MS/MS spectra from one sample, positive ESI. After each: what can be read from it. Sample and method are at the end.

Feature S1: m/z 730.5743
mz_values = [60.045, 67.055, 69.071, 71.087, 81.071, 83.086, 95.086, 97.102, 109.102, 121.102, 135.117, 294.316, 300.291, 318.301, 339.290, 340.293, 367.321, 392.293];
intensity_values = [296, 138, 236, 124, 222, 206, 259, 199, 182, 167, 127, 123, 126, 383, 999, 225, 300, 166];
Ion formula C41H81NO7P+; adduct and structure open. Confidence 0.99. Retention 9.6 min.
Fragment ions: 392.293 C20H43NO4P+; 367.321 C23H43O3+; 339.290 C21H39O3+; 318.301 C18H40NO3+; 300.291 C18H38NO2+; 294.316 C20H40N+; 135.117 C10H15+; 121.102 C9H13+; 109.102 C8H13+; 97.102 C7H13+; 95.086 C7H11+; 83.086 C6H11+; 81.071 C6H9+; 71.087 C5H11+; 69.071 C5H9+; 67.055 C5H7+; 60.045 C2H6NO+

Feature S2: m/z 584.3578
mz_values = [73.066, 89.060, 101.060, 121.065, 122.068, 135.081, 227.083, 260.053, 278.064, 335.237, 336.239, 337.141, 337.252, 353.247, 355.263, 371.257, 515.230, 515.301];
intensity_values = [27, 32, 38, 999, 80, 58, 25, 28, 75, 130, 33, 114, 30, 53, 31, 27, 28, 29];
Unknown. Retention 9.6 min.

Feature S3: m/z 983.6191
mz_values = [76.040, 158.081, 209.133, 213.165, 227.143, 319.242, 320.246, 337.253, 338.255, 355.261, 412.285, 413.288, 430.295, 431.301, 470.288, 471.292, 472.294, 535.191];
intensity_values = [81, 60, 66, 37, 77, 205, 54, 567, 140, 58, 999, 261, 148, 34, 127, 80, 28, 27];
No confident match or formula. Retention 9.6 min.

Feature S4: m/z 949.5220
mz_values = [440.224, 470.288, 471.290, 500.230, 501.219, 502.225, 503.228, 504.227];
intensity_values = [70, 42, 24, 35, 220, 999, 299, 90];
Unknown. Retention 9.6 min.

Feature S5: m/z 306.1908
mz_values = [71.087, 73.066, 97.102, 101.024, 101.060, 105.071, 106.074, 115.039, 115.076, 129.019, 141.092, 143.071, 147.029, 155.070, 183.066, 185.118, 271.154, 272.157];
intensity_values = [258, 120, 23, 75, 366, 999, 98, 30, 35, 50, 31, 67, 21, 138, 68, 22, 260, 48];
Ion C14H28NO6+, likely [M+NH4]+ of C14H24O6; structure open. Confidence 0.99. Retention 9.7 min.
Fragment ions: 271.154 C14H23O5+ loss of H2O + NH3; 155.070 C8H11O3+ loss of C6H17NO3; 129.019 C5H5O4+ loss of C9H23NO2; 105.071 C8H9+; 101.060 C5H9O2+; 101.024 C4H5O3+; 73.066 C4H9O+; 71.087 C5H11+

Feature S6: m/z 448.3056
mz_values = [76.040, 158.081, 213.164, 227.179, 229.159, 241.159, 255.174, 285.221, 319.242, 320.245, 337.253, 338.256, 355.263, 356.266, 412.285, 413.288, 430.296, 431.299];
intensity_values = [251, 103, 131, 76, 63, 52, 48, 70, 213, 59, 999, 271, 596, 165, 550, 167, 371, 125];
Ion formula C26H42NO5+; adduct and structure open. Class: Steroids and steroid derivatives. Confidence 1.00. Retention 9.7 min.
Fragment ions: 430.296 C26H40NO4+ loss of H2O; 412.285 C26H38NO3+ loss of 2 H2O; 355.263 C24H35O2+ loss of C2H7NO3; 337.253 C24H33O+ loss of C2H9NO4; 319.242 C24H31+ loss of C2H11NO5; 285.221 C20H29O+ loss of C6H13NO4; 255.174 C18H23O+ loss of C8H19NO4; 241.159 C17H21O+; 229.159 C16H21O+; 227.179 C17H23+; 213.164 C16H21+; 158.081 C7H12NO3+; 76.040 C2H6NO2+

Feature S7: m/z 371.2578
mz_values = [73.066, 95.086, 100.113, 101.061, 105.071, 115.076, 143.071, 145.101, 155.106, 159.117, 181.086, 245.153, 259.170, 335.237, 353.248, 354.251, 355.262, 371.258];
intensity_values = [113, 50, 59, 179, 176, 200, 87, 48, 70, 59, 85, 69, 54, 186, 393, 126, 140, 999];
Ion formula C24H35O3+; adduct and structure open. Class: Steroids and steroid derivatives. Confidence 1.00. Retention 9.7 min.
Fragment ions: 371.258 C24H35O3+ precursor; 353.248 C24H33O2+ loss of H2O; 335.237 C24H31O+ loss of 2 H2O; 259.170 C17H23O2+ loss of C7H12O; 245.153 C16H21O2+ loss of C8H14O; 181.086 C10H13O3+ loss of C14H22; 159.117 C12H15+; 155.106 C9H15O2+; 145.101 C11H13+; 115.076 C6H11O2+; 105.071 C8H9+; 101.061 C5H9O2+; 95.086 C7H11+; 73.066 C4H9O+

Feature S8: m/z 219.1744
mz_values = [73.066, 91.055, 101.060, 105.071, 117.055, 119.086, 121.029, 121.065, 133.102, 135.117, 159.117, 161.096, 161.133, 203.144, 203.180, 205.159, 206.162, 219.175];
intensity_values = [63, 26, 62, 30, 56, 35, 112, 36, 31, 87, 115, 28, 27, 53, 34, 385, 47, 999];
Ion formula C15H23O+; adduct and structure open. Confidence 1.00. Retention 9.7 min.
Fragment ions: 219.175 C15H23O+ precursor; 205.159 C14H21O+ loss of CH2; 203.144 C14H19O+ loss of CH4; 161.133 C12H17+ loss of C3H6O; 161.096 C11H13O+ loss of C4H10; 159.117 C12H15+ loss of C3H8O; 135.117 C10H15+ loss of C5H8O; 133.102 C10H13+ loss of C5H10O; 121.065 C8H9O+ loss of C7H14; 119.086 C9H11+ loss of C6H12O; 105.071 C8H9+ loss of C7H14O; 91.055 C7H7+ loss of C8H16O; 73.066 C4H9O+ loss of C11H14
Candidates for C15H24O2 [M+H-H2O]+, with the chance of each: 2,6-di-tert-butyl-4-methoxyphenol, COc1cc(C(C)(C)C)c(O)c(C(C)(C)C)c1: 12%; 3,5-Di-tert-butyl-4-hydroxybenzyl alcohol, CC(C)(C)c1cc(CO)cc(C(C)(C)C)c1O: 10%; other: 78%

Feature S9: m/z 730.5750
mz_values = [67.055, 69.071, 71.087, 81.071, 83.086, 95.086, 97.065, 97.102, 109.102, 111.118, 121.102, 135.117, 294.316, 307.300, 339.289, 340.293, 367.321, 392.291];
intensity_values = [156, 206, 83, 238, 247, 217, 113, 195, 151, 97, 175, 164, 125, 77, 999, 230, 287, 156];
Ion formula C41H81NO7P+; adduct and structure open. Class: Glycerophospholipids. Confidence 1.00. Retention 9.7 min.
Fragment ions: 392.291 C20H43NO4P+; 367.321 C23H43O3+; 339.289 C21H39O3+; 307.300 C21H39O+; 294.316 C20H40N+; 135.117 C10H15+; 121.102 C9H13+; 111.118 C8H15+; 109.102 C8H13+; 97.102 C7H13+; 97.065 C6H9O+; 95.086 C7H11+; 83.086 C6H11+; 81.071 C6H9+; 71.087 C5H11+; 69.071 C5H9+; 67.055 C5H7+

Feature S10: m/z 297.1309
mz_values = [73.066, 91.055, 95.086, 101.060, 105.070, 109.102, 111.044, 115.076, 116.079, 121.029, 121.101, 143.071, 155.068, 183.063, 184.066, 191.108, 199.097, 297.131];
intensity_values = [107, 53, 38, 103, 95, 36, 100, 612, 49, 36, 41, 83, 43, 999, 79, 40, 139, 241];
Ion C13H22NaO6+, likely [M+Na]+ of C13H22O6; structure open. Confidence 0.96. Retention 9.8 min.
Fragment ions: 297.131 C13H22NaO6+ precursor; 199.097 C10H15O4+ loss of C3H7NaO2; 191.108 C12H15O2+ loss of CH7NaO4; 183.063 C7H12NaO4+ loss of C6H10O2; 155.068 C6H12NaO3+ loss of C7H10O3; 121.101 C9H13+ loss of C4H9NaO6; 115.076 C6H11O2+ loss of C7H11NaO4; 111.044 C6H7O2+ loss of C7H15NaO4; 105.070 C8H9+ loss of C5H13NaO6; 101.060 C5H9O2+ loss of C8H13NaO4; 91.055 C7H7+; 73.066 C4H9O+

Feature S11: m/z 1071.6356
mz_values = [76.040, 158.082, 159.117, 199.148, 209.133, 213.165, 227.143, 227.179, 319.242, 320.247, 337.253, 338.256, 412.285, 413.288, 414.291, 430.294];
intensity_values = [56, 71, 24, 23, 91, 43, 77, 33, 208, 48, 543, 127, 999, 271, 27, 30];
No annotation. Retention 9.8 min.

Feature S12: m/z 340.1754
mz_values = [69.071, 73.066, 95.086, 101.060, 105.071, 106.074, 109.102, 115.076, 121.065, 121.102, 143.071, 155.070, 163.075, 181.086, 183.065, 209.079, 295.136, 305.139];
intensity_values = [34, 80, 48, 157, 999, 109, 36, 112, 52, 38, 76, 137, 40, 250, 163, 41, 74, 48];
Ion C17H26NO6+, likely [M+NH4]+ of C17H22O6; structure open. Confidence 0.94. Retention 9.8 min.
Fragment ions: 305.139 C17H21O5+ loss of H2O + NH3; 183.065 C9H11O4+ loss of C8H15NO2; 181.086 C10H13O3+ loss of C7H13NO3; 163.075 C10H11O2+ loss of C7H15NO4; 155.070 C8H11O3+ loss of C9H15NO3; 121.065 C8H9O+; 115.076 C6H11O2+; 105.071 C8H9+; 101.060 C5H9O2+; 95.086 C7H11+; 73.066 C4H9O+

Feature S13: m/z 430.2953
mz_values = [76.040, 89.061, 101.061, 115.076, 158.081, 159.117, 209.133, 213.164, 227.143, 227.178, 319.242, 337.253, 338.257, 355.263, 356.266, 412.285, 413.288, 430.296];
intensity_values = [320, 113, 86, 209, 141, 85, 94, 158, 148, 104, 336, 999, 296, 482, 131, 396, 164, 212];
Ion formula C26H40NO4+; adduct and structure open. Class: Steroids and steroid derivatives. Confidence 1.00. Retention 9.8 min.
Fragment ions: 430.296 C26H40NO4+ precursor; 412.285 C26H38NO3+ loss of H2O; 355.263 C24H35O2+ loss of C2H5NO2; 337.253 C24H33O+ loss of C2H7NO3; 319.242 C24H31+ loss of C2H9NO4; 227.143 C16H19O+; 213.164 C16H21+; 209.133 C16H17+; 159.117 C12H15+; 158.081 C7H12NO3+; 115.076 C6H11O2+; 101.061 C5H9O2+; 76.040 C2H6NO2+

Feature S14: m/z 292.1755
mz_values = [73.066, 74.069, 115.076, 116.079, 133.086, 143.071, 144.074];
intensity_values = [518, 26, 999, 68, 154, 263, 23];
Ion C13H26NO6+, likely [M+NH4]+ of C13H22O6; structure open. Class: Carboxylic acids and derivatives. Confidence 0.98. Retention 9.8 min.
Fragment ions: 133.086 C6H13O3+ loss of C7H13NO3; 115.076 C6H11O2+ loss of C7H15NO4; 73.066 C4H9O+

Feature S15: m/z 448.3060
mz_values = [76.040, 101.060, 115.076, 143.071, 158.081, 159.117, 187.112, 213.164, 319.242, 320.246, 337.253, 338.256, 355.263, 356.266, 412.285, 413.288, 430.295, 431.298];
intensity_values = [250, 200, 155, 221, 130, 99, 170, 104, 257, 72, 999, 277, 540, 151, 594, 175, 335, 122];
Ion C26H42NO5+, likely [M+H]+ of C26H41NO5; structure open. Class: Steroids and steroid derivatives. Confidence 0.80. Retention 9.8 min.
Fragment ions: 430.295 C26H40NO4+ loss of H2O; 412.285 C26H38NO3+ loss of 2 H2O; 355.263 C24H35O2+ loss of C2H7NO3; 337.253 C24H33O+ loss of C2H9NO4; 319.242 C24H31+ loss of C2H11NO5; 213.164 C16H21+; 187.112 C13H15O+; 159.117 C12H15+; 158.081 C7H12NO3+; 115.076 C6H11O2+; 101.060 C5H9O2+; 76.040 C2H6NO2+
Candidates for C26H41NO5 [M+H]+, with the chance of each: CC(CCC(=O)NCC(=O)O)C1CCC2C3CCC4CC(=O)CCC4(C)C3CC(O)C12C (in silico): 10%; other: 90%

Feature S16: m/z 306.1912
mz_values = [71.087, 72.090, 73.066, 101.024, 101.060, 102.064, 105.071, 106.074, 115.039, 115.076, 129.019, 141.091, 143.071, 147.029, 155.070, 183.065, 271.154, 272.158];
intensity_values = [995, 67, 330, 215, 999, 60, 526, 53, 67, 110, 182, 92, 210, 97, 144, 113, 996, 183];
Ion C14H28NO6+, likely [M+NH4]+ of C14H24O6; structure open. Confidence 0.98. Retention 9.9 min.
Fragment ions: 271.154 C14H23O5+ loss of H2O + NH3; 155.070 C8H11O3+ loss of C6H17NO3; 147.029 C5H7O5+ loss of C9H21NO; 141.091 C8H13O2+ loss of C6H15NO4; 129.019 C5H5O4+ loss of C9H23NO2; 115.076 C6H11O2+ loss of C8H17NO4; 115.039 C5H7O3+ loss of C9H21NO3; 105.071 C8H9+; 101.060 C5H9O2+; 101.024 C4H5O3+; 73.066 C4H9O+; 71.087 C5H11+

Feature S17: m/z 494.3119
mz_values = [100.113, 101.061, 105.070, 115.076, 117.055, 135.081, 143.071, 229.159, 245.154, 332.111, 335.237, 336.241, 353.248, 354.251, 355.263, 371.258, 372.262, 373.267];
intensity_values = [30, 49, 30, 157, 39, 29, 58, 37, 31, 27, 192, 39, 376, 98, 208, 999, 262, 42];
Unassigned. Retention 9.9 min.

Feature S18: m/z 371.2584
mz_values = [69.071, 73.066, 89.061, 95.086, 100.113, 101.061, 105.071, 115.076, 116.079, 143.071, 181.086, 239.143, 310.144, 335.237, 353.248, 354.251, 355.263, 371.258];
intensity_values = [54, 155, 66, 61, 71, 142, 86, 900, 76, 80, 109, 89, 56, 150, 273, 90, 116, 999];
Ion formula C24H35O3+; adduct and structure open. Confidence 0.99. Retention 9.9 min.
Fragment ions: 371.258 C24H35O3+ precursor; 353.248 C24H33O2+ loss of H2O; 335.237 C24H31O+ loss of 2 H2O; 239.143 C17H19O+ loss of C7H16O2; 181.086 C10H13O3+ loss of C14H22; 115.076 C6H11O2+; 105.071 C8H9+; 101.061 C5H9O2+; 95.086 C7H11+; 73.066 C4H9O+; 69.071 C5H9+

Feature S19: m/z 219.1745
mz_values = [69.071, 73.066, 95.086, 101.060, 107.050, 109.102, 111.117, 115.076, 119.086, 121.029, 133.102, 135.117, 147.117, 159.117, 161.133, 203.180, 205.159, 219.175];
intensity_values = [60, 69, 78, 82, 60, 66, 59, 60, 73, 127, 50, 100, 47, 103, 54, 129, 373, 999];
Ion formula C15H23O+; adduct and structure open. Confidence 1.00. Retention 9.9 min.
Fragment ions: 219.175 C15H23O+ precursor; 205.159 C14H21O+ loss of CH2; 161.133 C12H17+ loss of C3H6O; 159.117 C12H15+ loss of C3H8O; 147.117 C11H15+ loss of C4H8O; 135.117 C10H15+ loss of C5H8O; 133.102 C10H13+ loss of C5H10O; 119.086 C9H11+ loss of C6H12O; 111.117 C8H15+ loss of C7H8O; 109.102 C8H13+ loss of C7H10O; 107.050 C7H7O+ loss of C8H16; 95.086 C7H11+ loss of C8H12O; 73.066 C4H9O+ loss of C11H14; 69.071 C5H9+ loss of C10H14O
Candidates for C15H24O2 [M+H-H2O]+, with the chance of each: 2,6-di-tert-butyl-4-methoxyphenol, COc1cc(C(C)(C)C)c(O)c(C(C)(C)C)c1: 12%; 3,5-Di-tert-butyl-4-hydroxybenzyl alcohol, CC(C)(C)c1cc(CO)cc(C(C)(C)C)c1O: 10%; other: 78%

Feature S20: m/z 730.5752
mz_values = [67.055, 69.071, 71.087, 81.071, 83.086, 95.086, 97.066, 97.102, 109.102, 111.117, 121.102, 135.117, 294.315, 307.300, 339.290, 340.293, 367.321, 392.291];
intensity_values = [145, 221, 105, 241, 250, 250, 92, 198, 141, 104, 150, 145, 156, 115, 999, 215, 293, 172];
Ion formula C41H81NO7P+; adduct and structure open. Class: Glycerophospholipids. Confidence 1.00. Retention 9.9 min.
Fragment ions: 392.291 C20H43NO4P+; 367.321 C23H43O3+; 339.290 C21H39O3+; 307.300 C21H39O+; 294.315 C20H40N+; 135.117 C10H15+; 121.102 C9H13+; 111.117 C8H15+; 109.102 C8H13+; 97.102 C7H13+; 97.066 C6H9O+; 95.086 C7H11+; 83.086 C6H11+; 81.071 C6H9+; 71.087 C5H11+; 69.071 C5H9+; 67.055 C5H7+

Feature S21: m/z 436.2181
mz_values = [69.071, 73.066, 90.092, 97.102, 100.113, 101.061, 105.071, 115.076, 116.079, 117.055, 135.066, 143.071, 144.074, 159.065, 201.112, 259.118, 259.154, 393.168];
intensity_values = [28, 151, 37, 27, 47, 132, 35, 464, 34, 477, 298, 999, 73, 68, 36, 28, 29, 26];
Ion C19H34NO10+, likely [M+NH4]+ of C19H30O10; structure open. Confidence 0.94. Retention 9.9 min.
Fragment ions: 159.065 C7H11O4+; 135.066 C5H11O4+; 117.055 C5H9O3+; 115.076 C6H11O2+; 101.061 C5H9O2+; 73.066 C4H9O+

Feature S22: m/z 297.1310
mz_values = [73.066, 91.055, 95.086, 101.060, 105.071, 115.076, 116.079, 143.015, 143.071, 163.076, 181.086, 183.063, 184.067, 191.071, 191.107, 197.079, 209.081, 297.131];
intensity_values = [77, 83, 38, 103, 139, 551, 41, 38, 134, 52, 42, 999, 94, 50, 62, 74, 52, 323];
Ion C13H22NaO6+, likely [M+Na]+ of C13H22O6; structure open. Confidence 0.97. Retention 9.9 min.
Fragment ions: 297.131 C13H22NaO6+ precursor; 197.079 C8H14NaO4+ loss of C5H8O2; 191.107 C12H15O2+ loss of CH7NaO4; 191.071 C11H11O3+ loss of C2H11NaO3; 183.063 C7H12NaO4+ loss of C6H10O2; 181.086 C10H13O3+ loss of C3H9NaO3; 163.076 C10H11O2+ loss of C3H11NaO4; 115.076 C6H11O2+ loss of C7H11NaO4; 105.071 C8H9+ loss of C5H13NaO6; 101.060 C5H9O2+ loss of C8H13NaO4; 91.055 C7H7+; 73.066 C4H9O+

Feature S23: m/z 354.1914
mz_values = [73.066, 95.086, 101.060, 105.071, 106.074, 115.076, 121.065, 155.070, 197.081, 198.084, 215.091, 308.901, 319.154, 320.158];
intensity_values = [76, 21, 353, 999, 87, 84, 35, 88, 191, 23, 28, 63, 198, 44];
Ion C18H28NO6+, likely [M+NH4]+ of C18H24O6; structure open. Confidence 0.90. Retention 10.0 min.
Fragment ions: 319.154 C18H23O5+ loss of H2O + NH3; 197.081 C10H13O4+ loss of C8H15NO2; 155.070 C8H11O3+ loss of C10H17NO3; 115.076 C6H11O2+; 105.071 C8H9+; 101.060 C5H9O2+; 73.066 C4H9O+

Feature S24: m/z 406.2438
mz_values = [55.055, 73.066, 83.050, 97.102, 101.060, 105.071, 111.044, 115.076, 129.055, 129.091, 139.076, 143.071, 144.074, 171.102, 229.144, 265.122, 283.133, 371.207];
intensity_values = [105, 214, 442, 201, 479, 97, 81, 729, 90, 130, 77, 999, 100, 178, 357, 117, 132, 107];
Ion C19H36NO8+, likely [M+NH4]+ of C19H32O8; structure open. Confidence 0.95. Retention 10.0 min.
Fragment ions: 371.207 C19H31O7+ loss of H2O + NH3; 229.144 C12H21O4+ loss of C7H15NO4; 171.102 C9H15O3+; 139.076 C8H11O2+; 129.091 C7H13O2+; 129.055 C6H9O3+; 115.076 C6H11O2+; 111.044 C6H7O2+; 105.071 C8H9+; 101.060 C5H9O2+; 97.102 C7H13+; 83.050 C5H7O+; 73.066 C4H9O+; 55.055 C4H7+

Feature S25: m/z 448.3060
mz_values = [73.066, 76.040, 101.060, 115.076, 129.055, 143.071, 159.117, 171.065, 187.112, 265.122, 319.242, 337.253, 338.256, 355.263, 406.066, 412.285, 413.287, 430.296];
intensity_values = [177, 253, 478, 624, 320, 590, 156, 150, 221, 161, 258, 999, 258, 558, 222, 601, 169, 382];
Ion formula C26H42NO5+; adduct and structure open. Confidence 1.00. Retention 10.0 min.
Fragment ions: 430.296 C26H40NO4+ loss of H2O; 412.285 C26H38NO3+ loss of 2 H2O; 355.263 C24H35O2+ loss of C2H7NO3; 337.253 C24H33O+ loss of C2H9NO4; 319.242 C24H31+ loss of C2H11NO5; 187.112 C13H15O+; 171.065 C8H11O4+; 159.117 C12H15+; 129.055 C6H9O3+; 115.076 C6H11O2+; 101.060 C5H9O2+; 76.040 C2H6NO2+; 73.066 C4H9O+

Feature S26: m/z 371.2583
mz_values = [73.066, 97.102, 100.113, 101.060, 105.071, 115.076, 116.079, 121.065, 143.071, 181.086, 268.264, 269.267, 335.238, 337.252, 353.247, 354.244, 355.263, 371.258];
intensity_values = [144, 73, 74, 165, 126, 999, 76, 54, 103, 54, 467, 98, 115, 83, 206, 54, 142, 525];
Ion formula C24H35O3+; adduct and structure open. Confidence 0.99. Retention 10.0 min.
Fragment ions: 371.258 C24H35O3+ precursor; 353.247 C24H33O2+ loss of H2O; 335.238 C24H31O+ loss of 2 H2O; 181.086 C10H13O3+ loss of C14H22; 121.065 C8H9O+; 115.076 C6H11O2+; 105.071 C8H9+; 101.060 C5H9O2+; 97.102 C7H13+; 73.066 C4H9O+

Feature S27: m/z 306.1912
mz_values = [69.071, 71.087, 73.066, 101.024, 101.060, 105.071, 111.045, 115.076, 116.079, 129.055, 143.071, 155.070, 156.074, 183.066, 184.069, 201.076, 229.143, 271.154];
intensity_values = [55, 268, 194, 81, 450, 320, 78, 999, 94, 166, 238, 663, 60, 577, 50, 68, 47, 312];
Ion C14H28NO6+, likely [M+NH4]+ of C14H24O6; structure open. Confidence 0.98. Retention 10.1 min.
Fragment ions: 271.154 C14H23O5+ loss of H2O + NH3; 229.143 C12H21O4+ loss of C2H7NO2; 155.070 C8H11O3+ loss of C6H17NO3; 129.055 C6H9O3+ loss of C8H19NO3; 115.076 C6H11O2+ loss of C8H17NO4; 111.045 C6H7O2+ loss of C8H21NO4; 105.071 C8H9+; 101.060 C5H9O2+; 101.024 C4H5O3+; 73.066 C4H9O+; 71.087 C5H11+; 69.071 C5H9+

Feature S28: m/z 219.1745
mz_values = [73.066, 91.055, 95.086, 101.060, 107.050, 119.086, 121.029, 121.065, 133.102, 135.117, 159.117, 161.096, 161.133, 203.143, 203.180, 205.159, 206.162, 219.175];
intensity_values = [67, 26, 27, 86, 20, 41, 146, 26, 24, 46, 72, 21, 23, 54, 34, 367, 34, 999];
Ion formula C15H23O+; adduct and structure open. Confidence 1.00. Retention 10.1 min.
Fragment ions: 219.175 C15H23O+ precursor; 205.159 C14H21O+ loss of CH2; 203.143 C14H19O+ loss of CH4; 161.133 C12H17+ loss of C3H6O; 161.096 C11H13O+ loss of C4H10; 159.117 C12H15+ loss of C3H8O; 135.117 C10H15+ loss of C5H8O; 133.102 C10H13+ loss of C5H10O; 121.065 C8H9O+ loss of C7H14; 119.086 C9H11+ loss of C6H12O; 107.050 C7H7O+ loss of C8H16; 95.086 C7H11+ loss of C8H12O; 91.055 C7H7+ loss of C8H16O; 73.066 C4H9O+ loss of C11H14
Candidates for C15H24O2 [M+H-H2O]+, with the chance of each: 2,6-di-tert-butyl-4-methoxyphenol, COc1cc(C(C)(C)C)c(O)c(C(C)(C)C)c1: 12%; 3,5-Di-tert-butyl-4-hydroxybenzyl alcohol, CC(C)(C)c1cc(CO)cc(C(C)(C)C)c1O: 10%; other: 78%

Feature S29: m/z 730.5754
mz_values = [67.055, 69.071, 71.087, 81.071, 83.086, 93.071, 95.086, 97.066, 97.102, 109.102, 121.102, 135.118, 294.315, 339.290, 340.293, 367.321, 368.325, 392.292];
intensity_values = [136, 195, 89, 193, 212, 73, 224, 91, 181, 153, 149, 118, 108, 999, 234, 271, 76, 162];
Ion formula C41H81NO7P+; adduct and structure open. Confidence 1.00. Retention 10.1 min.
Fragment ions: 392.292 C20H43NO4P+; 367.321 C23H43O3+; 339.290 C21H39O3+; 294.315 C20H40N+; 135.118 C10H15+; 121.102 C9H13+; 109.102 C8H13+; 97.102 C7H13+; 97.066 C6H9O+; 95.086 C7H11+; 93.071 C7H9+; 83.086 C6H11+; 81.071 C6H9+; 71.087 C5H11+; 69.071 C5H9+; 67.055 C5H7+

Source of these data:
Organism or sample type: Fusarium fujikuroi
Acquired on: Q Exactive
Treatment: conditioned medium of R. solanacearum ΔrmyA mutant (no ralsolamycin)
Medium: high-nitrogen ICI medium (60 mM NH4NO3)
Material: culture extract
Project: Fusarium
Tags: Co-Culture 10% ICI 100% ICI
Repository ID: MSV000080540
